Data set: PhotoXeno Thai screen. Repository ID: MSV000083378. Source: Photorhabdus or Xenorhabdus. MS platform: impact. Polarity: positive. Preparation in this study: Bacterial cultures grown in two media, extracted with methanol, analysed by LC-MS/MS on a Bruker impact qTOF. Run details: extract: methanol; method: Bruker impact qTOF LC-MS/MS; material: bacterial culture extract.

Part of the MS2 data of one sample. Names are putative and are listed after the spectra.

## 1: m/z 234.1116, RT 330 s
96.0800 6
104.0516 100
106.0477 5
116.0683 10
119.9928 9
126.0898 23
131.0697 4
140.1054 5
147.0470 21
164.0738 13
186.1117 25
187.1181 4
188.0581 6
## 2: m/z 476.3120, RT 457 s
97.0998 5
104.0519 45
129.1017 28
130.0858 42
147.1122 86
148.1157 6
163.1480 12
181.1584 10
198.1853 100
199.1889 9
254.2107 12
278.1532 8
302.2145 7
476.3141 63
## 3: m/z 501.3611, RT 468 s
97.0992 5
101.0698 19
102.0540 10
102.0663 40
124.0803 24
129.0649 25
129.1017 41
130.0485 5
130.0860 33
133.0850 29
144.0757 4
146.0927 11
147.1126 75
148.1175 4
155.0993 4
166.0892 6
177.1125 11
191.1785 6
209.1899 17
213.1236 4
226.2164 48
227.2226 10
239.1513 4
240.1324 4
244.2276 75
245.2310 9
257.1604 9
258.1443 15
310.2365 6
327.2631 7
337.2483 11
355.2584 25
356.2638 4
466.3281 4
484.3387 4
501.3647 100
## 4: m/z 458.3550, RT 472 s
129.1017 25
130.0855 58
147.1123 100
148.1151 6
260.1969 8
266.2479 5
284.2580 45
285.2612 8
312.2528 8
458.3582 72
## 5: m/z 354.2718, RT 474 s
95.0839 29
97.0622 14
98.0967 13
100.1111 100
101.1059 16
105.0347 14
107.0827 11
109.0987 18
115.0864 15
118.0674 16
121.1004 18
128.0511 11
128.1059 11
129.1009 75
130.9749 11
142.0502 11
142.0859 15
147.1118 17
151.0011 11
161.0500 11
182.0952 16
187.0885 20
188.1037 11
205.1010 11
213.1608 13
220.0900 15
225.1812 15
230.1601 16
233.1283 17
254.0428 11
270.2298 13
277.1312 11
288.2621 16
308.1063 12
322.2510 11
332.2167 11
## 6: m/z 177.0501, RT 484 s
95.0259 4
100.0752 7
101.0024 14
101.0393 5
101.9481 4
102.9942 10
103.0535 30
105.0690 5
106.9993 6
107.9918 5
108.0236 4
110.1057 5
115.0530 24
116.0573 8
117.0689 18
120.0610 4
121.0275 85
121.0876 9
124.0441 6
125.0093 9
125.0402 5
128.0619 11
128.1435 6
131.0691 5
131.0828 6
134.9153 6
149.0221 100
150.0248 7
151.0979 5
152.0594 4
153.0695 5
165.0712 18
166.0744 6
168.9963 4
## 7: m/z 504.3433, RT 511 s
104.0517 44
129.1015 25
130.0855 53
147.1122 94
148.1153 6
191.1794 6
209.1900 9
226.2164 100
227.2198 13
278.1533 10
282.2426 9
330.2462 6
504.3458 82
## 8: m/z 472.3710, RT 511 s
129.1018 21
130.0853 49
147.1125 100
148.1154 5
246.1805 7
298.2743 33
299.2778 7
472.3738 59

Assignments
1 (234.1116): C10H20NO3S+; most likely C10H19NO3S as [M+H]+. No structure assigned.
Fragment ions: 96.0800 C6H10N+; 104.0516 C4H10NS+; 106.0477 C3H8NO3+; 116.0683 C5H10NO2+; 126.0898 C7H12NO+; 131.0697 C6H11O3+; 140.1054 C8H14NO+; 147.0470 C6H11O2S+; 164.0738 C6H14NO2S+; 186.1117 C9H16NO3+
Ranked candidates for C10H19NO3S [M+H]+: methyl (2S)-2-(butanoylamino)-4-methylsulfanylbutanoate, CCCC(=O)NC(CCSC)C(=O)OC (0.42); not listed (0.58)
2 (476.3120): C23H46N3O5S+; most likely C23H45N3O5S as [M+H]+. No structure assigned.
Fragment ions: 97.0998 C7H13+; 104.0519 C4H10NS+; 129.1017 C6H13N2O+; 130.0858 C6H12NO2+; 147.1122 C6H15N2O2+; 163.1480 C12H19+; 181.1584 C12H21O+; 198.1853 C12H24NO+; 254.2107 C15H28NO2+; 278.1532 C11H24N3O3S+; 302.2145 C16H32NO2S+; 476.3141 precursor
Ranked candidates for C23H45N3O5S [M+H]+: CCCCCCCCCC(O)CC(=O)NC(CCSC)C(=O)NC(CCCCN)C(=O)O (in silico) (0.21); not listed (0.79)
3 (501.3611): C25H49N4O6+; most likely C25H48N4O6 as [M+H]+. No structure assigned.
Fragment ions: 97.0992 C7H13+; 101.0698 C4H9N2O+; 102.0540 C4H8NO2+; 102.0663 C3H8N3O+; 129.0649 C5H9N2O2+; 129.1017 C6H13N2O+; 130.0485 C5H8NO3+; 130.0860 C6H12NO2+; 144.0757 C5H10N3O2+; 147.1126 C6H15N2O2+; 191.1785 C14H23+; 209.1899 C14H25O+; 226.2164 C14H28NO+; 240.1324 C11H18N3O3+; 244.2276 C14H30NO2+; 310.2365 C18H32NO3+; 466.3281 C25H44N3O5+; 484.3387 C25H46N3O6+; 501.3647 precursor
Ranked candidates for C25H48N4O6 [M+H]+: CCCCCCCCCCCC(O)CC(=O)NC(CCC(N)=O)C(=O)NC(CCCCN)C(=O)O (in silico) (0.15); not listed (0.85)
4 (458.3550): C24H48N3O5+; most likely C24H47N3O5 as [M+H]+. No structure assigned.
Fragment ions: 129.1017 C6H13N2O+; 130.0855 C6H12NO2+; 147.1123 C6H15N2O2+; 260.1969 C12H26N3O3+; 266.2479 C17H32NO+; 284.2580 C17H34NO2+; 312.2528 C18H34NO3+; 458.3582 precursor
Ranked candidates for C24H47N3O5 [M+H]+: CCCCCCCCCC(O)CC(=O)NC(C(=O)NC(CCCCN)C(=O)O)C(C)CC (in silico) (0.09); CCCCCCCCCC(O)CC(=O)NC(CC(C)C)C(=O)NC(CCCCN)C(=O)O (in silico) (0.06); not listed (0.85)
5 (354.2718): The ion is C19H36N3O3+. May be an in-source fragment.
Fragment ions: 95.0839 C7H11+; 98.0967 C6H12N+; 100.1111 C6H14N+; 101.1059 C5H13N2+; 105.0347 C7H5O+; 107.0827 C3H11N2O2+; 109.0987 C8H13+; 115.0864 C5H11N2O+; 121.1004 C9H13+; 128.1059 C7H14NO+; 129.1009 C6H13N2O+; 142.0502 C6H8NO3+; 142.0859 C7H12NO2+; 147.1118 C6H15N2O2+; 182.0952 C13H12N+; 225.1812 C14H25O2+; 288.2621 C15H34N3O2+
6 (177.0501): Unassigned.
7 (504.3433): C25H50N3O5S+; most likely C25H49N3O5S as [M+H]+. No structure assigned.
Fragment ions: 104.0517 C4H10NS+; 129.1015 C6H13N2O+; 130.0855 C6H12NO2+; 147.1122 C6H15N2O2+; 191.1794 C14H23+; 209.1900 C14H25O+; 226.2164 C14H28NO+; 278.1533 C11H24N3O3S+; 282.2426 C17H32NO2+; 330.2462 C18H36NO2S+; 504.3458 precursor
Ranked candidates for C25H49N3O5S [M+H]+: CCCCCCCCCCCC(O)CC(=O)NC(CCSC)C(=O)NC(CCCCN)C(=O)O (in silico) (0.21); not listed (0.79)
8 (472.3710): C25H50N3O5+; most likely C25H49N3O5 as [M+H]+. No structure assigned.
Fragment ions: 129.1018 C6H13N2O+; 130.0853 C6H12NO2+; 147.1125 C6H15N2O2+; 246.1805 C11H24N3O3+; 298.2743 C18H36NO2+; 472.3738 precursor
